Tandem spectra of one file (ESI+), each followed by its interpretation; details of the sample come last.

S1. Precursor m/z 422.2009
high, > 30 % | 422.2011 [C17H29N5NaO6+ (precursor)]
mid, 5–30 % | 208.1057 [C8H15N3NaO2+] 209.0902 [C8H14N2NaO3+] 405.1732 [C17H26N4NaO6+]
low, ≤ 5 % | 93.9255 404.1815
ID: Composition C17H29N5NaO6+; not identified further. (p = 0.95). Elutes at 0.9 min.

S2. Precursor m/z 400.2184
high, > 30 % | 70.0654 [C4H8N+] 187.1077 [C8H15N2O3+]
mid, 5–30 % | 72.0811 [C4H10N+] 186.1232 [C8H16N3O2+]
low, ≤ 5 % | 85.1011 [C6H13+]
ID: C17H30N5O6+; most likely C17H29N5O6 as [M+H]+. No structure assigned. (p = 0.97). Elutes at 0.9 min.
Ranked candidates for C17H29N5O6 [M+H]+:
  CC(NC(=O)C1CCCN1C(=O)C(NC(=O)C(N)CC(N)=O)C(C)C)C(=O)O (in silico) (0.18)
  something else (0.82)

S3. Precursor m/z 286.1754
high, > 30 % | 70.0654 [C4H8N+] 127.0865 [C6H11N2O+] 155.0816 [C7H11N2O2+]
mid, 5–30 % | 86.0964 [C5H12N+] 229.1543 [C11H21N2O3+] 286.1753 [C13H24N3O4+ (precursor)]
ID: C13H24N3O4+; most likely C13H23N3O4 as [M+H]+. No structure assigned. Likely class: Polypeptides. (p = 1.00). Elutes at 0.9 min.

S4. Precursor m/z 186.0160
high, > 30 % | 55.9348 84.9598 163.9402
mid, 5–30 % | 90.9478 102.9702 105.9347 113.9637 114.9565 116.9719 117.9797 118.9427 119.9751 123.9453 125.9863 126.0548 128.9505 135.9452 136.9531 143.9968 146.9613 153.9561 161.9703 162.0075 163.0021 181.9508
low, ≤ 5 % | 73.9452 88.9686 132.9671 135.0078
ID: Unknown. Elutes at 0.9 min.

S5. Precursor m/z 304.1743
high, > 30 % | 85.0284 [C4H5O2+] 125.0595 [C7H9O2+] 143.0703 [C7H11O3+] 304.1749 [C14H26NO6+ (precursor)]
mid, 5–30 % | 60.0813 [C3H10N+] 69.0702 [C5H9+] 70.0655 [C4H8N+] 74.0604 [C3H8NO+] 86.0965 [C5H12N+] 97.0645 [C6H9O+] 102.0547 [C4H8NO2+] 115.0756 [C6H11O2+] 145.0972 148.0042 161.0813 [C7H13O4+] 208.8842 226.8941 227.0914 [C11H15O5+] 245.1020 [C11H17O6+] 253.8808
low, ≤ 5 % | 60.0451 [C2H6NO+] 84.0809 [C5H10N+] 89.9198 90.9761 94.1097 129.8262 144.1022 [C7H14NO2+] 163.9561
ID: Fragments are those of a acylcarnitine. Mass fits CAR 7:1;O2, C14H25NO6, as [M+H]+. Only the carbons, unsaturation and extra oxygens of the chain are known. Elutes at 1.0 min.

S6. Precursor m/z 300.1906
high, > 30 % | 70.0654 [C4H8N+] 141.1021 [C7H13N2O+] 169.0972 [C8H13N2O2+] 229.1549 [C11H21N2O3+]
mid, 5–30 % | 60.0448 72.0809 [C4H10N+] 84.0809 [C5H10N+] 86.0964 [C5H12N+] 129.1021 [C6H13N2O+] 136.0617 212.1647 300.1873
low, ≤ 5 % | 118.0866 [C5H12NO2+] 122.0712 282.0099 282.2527
ID: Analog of diprotin A (CCC(C)C(N)C(=O)N1CCCC1C(=O)NC(C(=O)O)C(C)CC); mass difference -42.0470, -C3H6. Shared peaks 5, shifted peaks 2. Ion C14H26N3O4+, neutral C14H25N3O4. Treat the relationship as a lead only. Elutes at 1.0 min.

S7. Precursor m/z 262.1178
high, > 30 % | 86.0965 132.0808 [C9H10N+] 144.0808 [C10H10N+] 159.0916 [C10H11N2+] 170.0598 [C11H8NO+] 245.0921 [C13H13N2O3+]
mid, 5–30 % | 70.0655 84.0446 84.9600 86.0599 120.0809 130.0652 [C9H8N+] 132.1021 136.0758 157.0759 203.0823 [C11H11N2O2+] 244.1179 246.0943
low, ≤ 5 % | 90.9765 160.0953 229.7707
ID: Formula C13H15N3O3, ion [M+H]+. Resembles Trp-gly (NC(Cc1c[nH]c2ccccc12)C(=O)NCC(=O)O) but not peak for peak; possibly an isomer. Elutes at 1.1 min.

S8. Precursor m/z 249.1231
high, > 30 % | 144.0809 [C10H10N+] 158.0965 [C11H12N+] 172.0757 [C11H10NO+] 214.0862 [C13H12NO2+] 231.1132 [C13H15N2O2+] 232.0968 [C13H14NO3+]
mid, 5–30 % | 84.9599 86.0965 [C5H12N+] 168.0807 [C12H10N+] 188.0707 [C11H10NO2+] 192.9111 196.0759 [C13H10NO+] 226.9237
low, ≤ 5 % | 70.0658 [C4H8N+] 130.0653 [C9H8N+] 210.9215 215.0896 226.9553 233.1001 249.1243 [C13H17N2O3+ (precursor)]
ID: Composition C13H17N2O3+; not identified further. (p = 1.00). Elutes at 1.1 min.

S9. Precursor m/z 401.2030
high, > 30 % | 70.0654 [C4H8N+] 173.0921 [C7H13N2O3+]
mid, 5–30 % | 72.0811 [C4H10N+] 201.1237 [C9H17N2O3+]
low, ≤ 5 % | 215.1390 [C10H19N2O3+]
ID: C17H29N4O7+; most likely C17H28N4O7 as [M+H]+. No structure assigned. (p = 0.98). Elutes at 1.2 min.

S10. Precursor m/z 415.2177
high, > 30 % | 70.0654 [C4H8N+] 155.0816 [C7H11N2O2+]
mid, 5–30 % | 86.0964 [C5H12N+] 127.0865 [C6H11N2O+] 132.1018 [C6H14NO2+] 159.0765 [C6H11N2O3+] 187.0718 [C7H11N2O4+] 197.1287 [C10H17N2O2+] 243.1343 [C11H19N2O4+] 284.1236 [C12H18N3O5+] 415.2195 [C18H31N4O7+ (precursor)]
low, ≤ 5 % | 302.1340 [C12H20N3O6+]
ID: C18H31N4O7+; most likely C18H30N4O7 as [M+H]+. No structure assigned. Likely class: Polypeptides. (p = 0.98). Elutes at 1.2 min.
Ranked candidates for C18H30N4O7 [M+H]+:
  CCC(C)C(NC(=O)C(CCC(=O)O)NC(=O)CNC(=O)C1CCCN1)C(=O)O (in silico) (0.10)
  CC(C)CC(NC(=O)C(CCC(=O)O)NC(=O)CNC(=O)C1CCCN1)C(=O)O (in silico) (0.09)
  something else (0.81)

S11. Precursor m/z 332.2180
high, > 30 % | 86.0966 [C5H12N+] 149.0598 [C9H9O2+] 199.1805 [C11H23N2O+]
mid, 5–30 % | 70.0656 [C4H8N+] 72.0810 [C4H10N+] 227.1757 [C12H23N2O2+] 239.8664 308.8987
ID: C15H30N3O5+; most likely C15H29N3O5 as [M+H]+. No structure assigned. (p = 0.96). Elutes at 1.2 min.

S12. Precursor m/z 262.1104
high, > 30 % | 109.1012 [C8H13+]
mid, 5–30 % | 67.0546 [C5H7+] 69.0703 [C5H9+] 86.0965 [C5H12N+] 110.1046 126.0220 [C2H8NO3S+] 136.0755 [C8H10NO+] 178.0534 [C6H12NO3S+] 206.0484 [C7H12NO4S+] 262.1106 [C11H20NO4S+ (precursor)]
low, ≤ 5 % | 70.0656 [C4H8N+]
ID: Composition C11H20NO4S+; not identified further. (p = 0.99). Elutes at 1.5 min.

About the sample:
Organism or sample type: Mus musculus
Mass spectrometer: Q Exactive
Preparation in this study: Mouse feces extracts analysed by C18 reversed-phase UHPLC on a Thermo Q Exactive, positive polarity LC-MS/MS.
Material: feces
Medium: high-fat diet
Dataset: SEED - Fpr1
Keywords: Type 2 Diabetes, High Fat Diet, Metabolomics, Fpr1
